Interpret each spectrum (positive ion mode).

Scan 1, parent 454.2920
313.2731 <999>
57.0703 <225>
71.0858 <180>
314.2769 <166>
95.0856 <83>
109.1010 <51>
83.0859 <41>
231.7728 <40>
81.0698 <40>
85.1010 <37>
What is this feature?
[M+H]+ of LPE 16:0, C21H44NO7P (rule-based lipid annotation). The spectrum gives chain length, not branching or attachment site. RT = 6.1 min.
Peak formulas, by exact mass: m/z 313.2731 C19H37O3+ (loss of C2H8NO4P); m/z 109.1010 C8H13+; m/z 95.0856 C7H11+; m/z 83.0859 C6H11+; m/z 71.0858 C5H11+; m/z 57.0703 C4H9+

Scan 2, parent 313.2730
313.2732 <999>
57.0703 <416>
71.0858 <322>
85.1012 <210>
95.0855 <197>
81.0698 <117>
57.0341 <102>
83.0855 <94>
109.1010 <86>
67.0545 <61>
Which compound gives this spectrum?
Composition C19H37O3+; not identified further. Likely class: Glycerolipids. RT = 6.4 min.
Peak formulas, by exact mass: m/z 313.2732 precursor; m/z 109.1010 C8H13+; m/z 95.0855 C7H11+; m/z 85.1012 C6H13+; m/z 83.0855 C6H11+; m/z 81.0698 C6H9+; m/z 71.0858 C5H11+; m/z 67.0545 C5H7+; m/z 57.0703 C4H9+; m/z 57.0341 C3H5O+

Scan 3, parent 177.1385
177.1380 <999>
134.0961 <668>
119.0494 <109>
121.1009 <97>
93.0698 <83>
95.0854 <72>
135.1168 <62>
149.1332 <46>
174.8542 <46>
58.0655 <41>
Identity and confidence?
C11H17N2+; most likely C11H16N2 as [M+H]+. No structure assigned. RT = 6.5 min.
Peak formulas, by exact mass: m/z 177.1380 precursor; m/z 135.1168 C10H15+ (loss of CH2N2); m/z 134.0961 C9H12N+ (loss of C2H5N); m/z 121.1009 C9H13+ (loss of C2H4N2); m/z 95.0854 C7H11+ (loss of C4H6N2); m/z 93.0698 C7H9+ (loss of C4H8N2); m/z 58.0655 C3H8N+ (loss of C8H9N)
Chance of each structure for C11H16N2 [M+H]+: 9% 1-(3-Methylphenyl)piperazine, Cc1cccc(N2CCNCC2)c1; 4% Ortho-Methylphenylpiperazine, Cc1ccccc1N1CCNCC1; 87% none of these

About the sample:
Source: Rattus norvegicus
Acquired on: Q Exactive
Run details: method: C18 reverse phase, positive mode, Q Exactive; material: cecum; setting: site NY; extract: 50% MeOH
Dataset: CMI - SEED - Cecum Metabolomics
Tags: rat, cecum, SEED, CMI
